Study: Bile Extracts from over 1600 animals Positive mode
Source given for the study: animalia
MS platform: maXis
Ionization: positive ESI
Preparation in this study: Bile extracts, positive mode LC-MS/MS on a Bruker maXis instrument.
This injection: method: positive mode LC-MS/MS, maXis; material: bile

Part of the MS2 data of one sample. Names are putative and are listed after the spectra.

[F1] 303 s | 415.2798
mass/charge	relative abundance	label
95.085	19	C7H11+
105.069	21	C8H9+
107.085	24	C8H11+
109.101	20	C8H13+
119.086	24	C9H11+
121.101	31	C9H13+
133.100	25	C10H13+
135.115	59
147.116	63	C11H15+
149.133	42	C11H17+
159.116	20	C12H15+
161.134	73
163.148	19	C12H19+
175.148	40	C13H19+
189.163	23	C14H21+
195.137	20
201.162	32
207.138	19	C13H19O2+
215.179	33	C16H23+
221.151	20
229.158	23	C16H21O+
247.165	29	C14H24NaO2+
261.184	23
321.258	17	C24H33+
339.267	30
357.277	100
358.278	24
415.276	24	C24H40NaO4+ precursor
[F2] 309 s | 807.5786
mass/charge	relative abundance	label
301.138	4
357.270	5
358.286	3
413.151	3
413.191	6
413.266	75
414.268	30
415.279	100	C24H40NaO4+
416.283	27
417.222	2
417.290	4
431.270	8
433.294	3
454.288	3
[F3] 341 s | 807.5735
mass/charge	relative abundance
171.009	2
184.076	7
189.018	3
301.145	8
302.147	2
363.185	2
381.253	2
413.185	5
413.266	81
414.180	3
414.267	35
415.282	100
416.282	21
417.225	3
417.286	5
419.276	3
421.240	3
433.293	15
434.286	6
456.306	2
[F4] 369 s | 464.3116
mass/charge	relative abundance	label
98.984	2
155.010	6	C3H8O5P+
292.298	100	C20H38N+
293.300	22
310.308	33	C20H40NO+
311.311	6
390.275	7	C20H41NO4P+
446.301	3
464.311	7	C23H47NO6P+ precursor
[F5] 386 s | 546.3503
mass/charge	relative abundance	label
104.106	28	C5H14NO+
146.981	22	C2H5NaO4P+
341.302	21	C21H41O3+
342.305	4
443.249	3	C21H41NaO6P+
487.276	100	C23H45NaO7P+
488.280	27
489.281	4
546.351	10	C26H54NNaO7P+ precursor
[F6] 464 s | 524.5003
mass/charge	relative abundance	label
95.086	11	C7H11+
104.102	4
105.067	5
109.103	6
121.102	7
136.116	6
142.027	7
184.071	41
220.212	4
226.250	6	C15H32N+
245.221	12
250.218	5
250.252	7	C17H32N+
251.232	5
262.252	17	C18H32N+
268.262	14	C17H34NO+
270.278	55	C17H36NO+
271.280	10
280.261	100	C18H34NO+
281.268	24
282.264	7
298.273	85	C18H36NO2+
299.280	18
341.297	12
342.309	5
506.374	4
506.489	9	C33H64NO2+
524.500	25	C33H66NO3+ precursor
[F7] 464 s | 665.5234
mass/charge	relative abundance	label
109.101	2
184.072	3
252.267	3
270.282	3
294.277	5	C19H36NO+
312.287	17	C19H38NO2+
313.295	5
506.493	10	C33H64NO2+
507.488	5	C32H63N2O2+
524.500	100	C33H66NO3+
525.503	34
526.510	5
662.471	3
663.459	3
[F8] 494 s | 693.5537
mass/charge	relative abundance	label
184.073	28	C5H15NO4P+
185.076	5
262.255	2
266.293	2
284.299	3
308.288	5
326.307	18	C20H40NO2+
327.297	2
340.320	3
413.259	5
534.519	8
535.525	4
552.371	3
552.533	100	C35H70NO3+
553.539	47
554.490	3
554.539	7
691.491	7
[F9] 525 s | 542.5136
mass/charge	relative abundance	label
109.099	7
237.220	5	C16H29O+
238.252	5	C16H32N+
240.266	18	C16H34N+
252.266	61	C17H34N+
253.271	15
254.247	17	C16H32NO+
256.262	14	C16H34NO+
264.269	5	C18H34N+
270.220	6
270.277	100	C17H36NO+
271.281	16
282.276	10	C18H36NO+
284.295	14	C18H38NO+
288.287	9	C17H38NO2+
294.272	5
300.300	6
312.297	10
313.292	5
488.478	7	C33H62NO+
506.485	42
507.483	10
507.504	10
524.416	7
524.503	69	C33H66NO3+
525.501	20
540.549	79
542.506	6
[F10] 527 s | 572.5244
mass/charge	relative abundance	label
97.102	3
109.100	2
135.118	3
237.224	2
252.264	15
253.272	5
254.285	3
255.283	2
264.266	46	C18H34N+
265.193	2
265.256	24
266.260	7
270.281	10	C17H36NO+
272.259	6	C16H34NO2+
282.278	100	C18H36NO+
283.282	28
284.288	2
300.288	44	C18H38NO2+
301.294	13
318.299	6	C18H40NO3+
319.294	2
518.498	2
536.499	9	C34H66NO3+
537.499	4
554.439	5
554.508	24	C34H68NO4+
555.519	12
556.512	3
[F11] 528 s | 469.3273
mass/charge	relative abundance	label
171.001	5
189.015	19	C8H6NaO4+
205.047	2
212.241	1
329.049	2
329.120	4
329.171	41	C18H26NaO4+
330.158	8
344.225	2
393.122	1
393.301	2	C24H41O4+
467.367	7
469.325	100	C28H46NaO4+ precursor
[F12] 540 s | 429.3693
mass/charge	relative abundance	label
107.088	5
119.086	6	C9H11+
135.118	10
138.089	5
149.074	7
149.096	21	C10H13O+
151.073	5
151.104	6
158.964	11
163.112	10	C11H15O+
165.089	100	C10H13O2+
165.139	6
166.094	8
175.113	8
177.090	21	C11H13O2+
187.107	5
187.149	6
191.104	23	C12H15O2+
203.112	6
203.148	6
205.121	47	C13H17O2+
206.122	5
206.152	18
215.134	6
219.141	16
226.951	8
233.152	13	C15H21O2+
429.368	12	C29H49O2+ precursor
[F13] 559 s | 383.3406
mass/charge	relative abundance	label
174.112	6
175.135	3
186.117	6
187.078	6
187.122	85	C12H15N2+
188.118	6
199.117	3
200.129	8
213.106	3
213.141	3
368.318	11
369.324	3
370.328	4
383.341	100	C26H43N2+ precursor
[F14] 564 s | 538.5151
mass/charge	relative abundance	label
252.265	12
253.275	5
256.263	4	C16H34NO+
264.186	2
264.267	100	C18H34N+
265.222	2
265.269	18
282.274	13
283.286	3
[F15] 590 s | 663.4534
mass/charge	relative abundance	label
311.293	2
327.056	2
328.083	2
383.138	10	C22H24O4P+
384.146	4
439.104	3
439.199	33	C26H32O4P+
440.200	11
441.209	3
495.116	4
495.263	100	C30H40O4P+
496.268	30
497.272	3
551.187	2
551.325	50	C34H48O4P+
552.329	25
553.340	5	C34H50O4P+
607.388	27	C38H56O4P+
608.395	8
609.406	4
663.453	7	C42H64O4P+ precursor

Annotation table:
F1 (415.2798): Composition C24H40NaO4+; not identified further.
F2 (807.5786): Composition C48H80NaO8+; not identified further. Class: Steroids and steroid derivatives.
Structure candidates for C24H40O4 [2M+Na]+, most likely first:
  Deoxycholic acid, CC(CCC(=O)O)C1CCC2C3CCC4CC(O)CCC4(C)C3CC(O)C12C, p=16%
  ChenoDeoxyCholic acid, CC(CCC(=O)O)C1CCC2C3C(O)CC4CC(O)CCC4(C)C3CCC12C, p=11%
  Hyodeoxycholic acid, CC(CCC(=O)O)C1CCC2C3CC(O)C4CC(O)CCC4(C)C3CCC12C, p=7%
  CC(CCC(=O)O)C1CCC2C3CCC4CC(O)CCC4(C)C3C(O)CC12C, p=4%
  other, p=62%
F3 (807.5735): Composition C48H80NaO8+; not identified further. Class: Steroids and steroid derivatives. Estimated probability 1.00.
F4 (464.3116): Composition C23H47NO6P+; not identified further. Class: Glycerophospholipids. Estimated probability 1.00.
F5 (546.3503): [M+Na]+ of LPC 18:0, C26H54NO7P; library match, given at the level the spectrum supports. Belongs to lysophosphatidylcholine.
F6 (524.5003): Precursor ion composition C33H66NO3+; no structure assigned. Possibly an in-source product of F7.
F7 (665.5234): Likely formula C35H73N2O7P ([M+H]+, ion C35H74N2O7P+). Class: Organic phosphoric acids and derivatives.
F8 (693.5537): Composition C37H78N2O7P+; not identified further.
F9 (542.5136): Likely formula C33H67NO4 ([M+H]+, ion C33H68NO4+). Class: Sphingolipids.
F10 (572.5244): Likely formula C34H69NO5 ([M+H]+, ion C34H70NO5+).
F11 (469.3273): Ion formula probably C28H46NaO4+. Class: Benzene and substituted derivatives.
Structure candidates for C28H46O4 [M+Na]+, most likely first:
  bis(3-ethyl-2-methylheptan-2-yl) benzene-1,2-dicarboxylate, CCCCC(CC)C(C)(C)OC(=O)c1ccccc1C(=O)OC(C)(C)C(CC)CCCC, p=12%
  Didecyl phthalate, CCCCCCCCCCOC(=O)c1ccccc1C(=O)OCCCCCCCCCC, p=11%
  didecan-2-yl benzene-1,2-dicarboxylate, CCCCCCCCC(C)OC(=O)c1ccccc1C(=O)OC(C)CCCCCCCC, p=6%
  bis(2-propylheptyl) benzene-1,2-dicarboxylate, CCCCCC(CCC)COC(=O)c1ccccc1C(=O)OCC(CCC)CCCCC, p=5%
  other, p=66%
F12 (429.3693): Composition C29H49O2+; not identified further.
F13 (383.3406): Composition C26H43N2+; not identified further. Estimated probability 1.00.
F14 (538.5151): C34H67NO3, seen as [M+H]+: Cer 18:1;O2/16:0. Class: ceramide.
F15 (663.4534): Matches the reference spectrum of Tris(2,4-di-tert-butylphenyl)phosphate. Formula C42H63O4P, ion [M+H]+, structure CC(C)(C)c1ccc(OP(=O)(Oc2ccc(C(C)(C)C)cc2C(C)(C)C)Oc2ccc(C(C)(C)C)cc2C(C)(C)C)c(C(C)(C)C)c1.
